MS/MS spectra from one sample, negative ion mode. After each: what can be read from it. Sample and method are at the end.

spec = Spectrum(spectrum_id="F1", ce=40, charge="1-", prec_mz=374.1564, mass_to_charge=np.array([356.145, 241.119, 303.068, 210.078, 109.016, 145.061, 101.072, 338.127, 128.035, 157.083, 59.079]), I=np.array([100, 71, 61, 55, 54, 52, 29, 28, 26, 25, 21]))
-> Likely formula C15H25N3O8 ([M-H]-, ion C15H24N3O8-). (p = 0.94). Observed at 201 s.
Candidates for C15H25N3O8 [M-H]-, with the chance of each: Glu-Asp-Leu, CC(C)CC(NC(=O)C(CC(=O)O)NC(=O)C(N)CCC(=O)O)C(=O)O 0.07 | Glu-Asp-Ile, CCC(C)C(NC(=O)C(CC(=O)O)NC(=O)C(N)CCC(=O)O)C(=O)O 0.06 | not listed 0.87
Peak assignments: 101.072 C4H9N2O- | 109.016 C5H3NO2-• | 128.035 C5H6NO3- | 145.061 C5H9N2O3- | 210.078 C13H10N2O-• | 241.119 C11H17N2O4- (C4H7NO4 lost) | 303.068 C10H13N3O8-• | 356.145 C15H22N3O7- (H2O lost)

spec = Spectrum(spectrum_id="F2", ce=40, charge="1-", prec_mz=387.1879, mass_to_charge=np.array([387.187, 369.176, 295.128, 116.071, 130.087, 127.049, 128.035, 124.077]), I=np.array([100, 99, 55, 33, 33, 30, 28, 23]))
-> Composition C16H27N4O7-; not identified further. (p = 0.98). Observed at 200 s.
Peak assignments: 116.071 C5H10NO2- | 127.049 C5H7N2O2- | 128.035 C5H6NO3- | 130.087 C6H12NO2- | 295.128 C14H19N2O5- (C2H8N2O2 lost) | 369.176 C16H25N4O6- (H2O lost) | 387.187 C16H27N4O7- precursor

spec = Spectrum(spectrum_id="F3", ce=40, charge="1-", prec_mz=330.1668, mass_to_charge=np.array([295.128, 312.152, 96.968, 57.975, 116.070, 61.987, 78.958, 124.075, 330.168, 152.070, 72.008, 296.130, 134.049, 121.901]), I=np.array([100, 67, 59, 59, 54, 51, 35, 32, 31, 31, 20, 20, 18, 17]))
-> Composition C14H24N3O6-; not identified further. (p = 0.98). Observed at 198 s.
Peak assignments: 72.008 C2H2NO2- | 116.070 C5H10NO2- | 124.075 C7H10NO- | 152.070 C8H10NO2- (C6H14N2O4 lost) | 295.128 C14H19N2O5- (H2O + NH3 lost) | 330.168 C14H24N3O6- precursor

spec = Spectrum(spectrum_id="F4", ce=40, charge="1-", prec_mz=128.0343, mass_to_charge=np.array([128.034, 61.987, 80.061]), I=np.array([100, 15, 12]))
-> Composition C5H6NO3-; not identified further. (p = 0.91). Observed at 217 s.

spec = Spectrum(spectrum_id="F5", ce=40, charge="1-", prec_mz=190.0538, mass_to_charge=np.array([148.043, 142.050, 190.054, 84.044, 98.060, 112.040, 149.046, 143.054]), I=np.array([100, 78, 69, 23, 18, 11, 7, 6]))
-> N-acetyl-dl-methionine, C7H13NO3S, [M-H]-, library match (level 2). SMILES OC(=O)C(CCSC)NC(C)=O. Observed at 196 s.
Peak assignments: 84.044 C4H6NO- (C3H6O2S lost) | 98.060 C5H8NO- (C2H4O2S lost) | 112.040 C5H6NO2- (C2H6OS lost) | 142.050 C6H8NO3- (CH4S lost) | 148.043 C5H10NO2S- (C2H2O lost) | 190.054 C7H12NO3S- precursor

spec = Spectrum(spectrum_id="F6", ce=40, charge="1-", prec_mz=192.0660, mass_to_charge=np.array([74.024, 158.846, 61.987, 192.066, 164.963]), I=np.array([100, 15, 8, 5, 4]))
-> Best structure, with high confidence: Phenylacetylglycine, O=C(O)CNC(=O)Cc1ccccc1 (C10H11NO3, [M-H]-). (p = 0.98). Observed at 240 s.
Candidates for C10H11NO3 [M-H]-, with the chance of each: Phenylacetylglycine, O=C(O)CNC(=O)Cc1ccccc1 0.98 | not listed 0.02
Peak assignments: 74.024 C2H4NO2- glycinate | 192.066 C10H10NO3- precursor

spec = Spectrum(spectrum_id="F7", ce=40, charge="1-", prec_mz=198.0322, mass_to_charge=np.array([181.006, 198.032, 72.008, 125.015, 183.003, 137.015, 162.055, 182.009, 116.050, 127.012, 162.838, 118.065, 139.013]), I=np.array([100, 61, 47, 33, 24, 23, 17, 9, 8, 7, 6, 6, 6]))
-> Composition C9H9ClNO2-; not identified further. Likely class: Carboxylic acids and derivatives. (p = 1.00). Observed at 196 s.
Peak assignments: 72.008 C2H2NO2- (C7H7Cl lost) | 116.050 C8H6N- (CH3ClO2 lost) | 118.065 C8H8N- (CHClO2 lost) | 125.015 C7H6Cl- (C2H3NO2 lost) | 137.015 C8H6Cl- (CH3NO2 lost) | 162.055 C9H8NO2- (HCl lost) | 181.006 C9H6ClO2- (NH3 lost) | 198.032 C9H9ClNO2- precursor

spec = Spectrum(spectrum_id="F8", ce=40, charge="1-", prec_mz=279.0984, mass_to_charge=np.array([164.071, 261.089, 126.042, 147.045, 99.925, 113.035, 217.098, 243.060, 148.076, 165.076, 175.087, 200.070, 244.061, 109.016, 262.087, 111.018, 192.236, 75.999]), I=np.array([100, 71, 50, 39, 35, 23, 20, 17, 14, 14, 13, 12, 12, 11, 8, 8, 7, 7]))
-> [M-H]- of Asp-Phe (C13H16N2O5); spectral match. NC(CC(=O)O)C(=O)NC(Cc1ccccc1)C(=O)O No standard was run, so an isomer is possible. Observed at 197 s.
Peak assignments: 109.016 C5H3NO2-• | 113.035 C4H5N2O2- (C9H10O3 lost) | 126.042 C5H6N2O2-• | 148.076 C9H10NO- (C4H5NO4 lost) | 164.071 C9H10NO2- from *NC(Cc1ccccc1)C(=O)O | 175.087 C10H11N2O- (C3H4O4 lost) | 200.070 C12H10NO2- (CH5NO3 lost)

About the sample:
Organism: Homo sapiens
Instrument: Thermo Orbitrap Exploris 120
Material: whole blood
Method: negative ion mode, C18
Run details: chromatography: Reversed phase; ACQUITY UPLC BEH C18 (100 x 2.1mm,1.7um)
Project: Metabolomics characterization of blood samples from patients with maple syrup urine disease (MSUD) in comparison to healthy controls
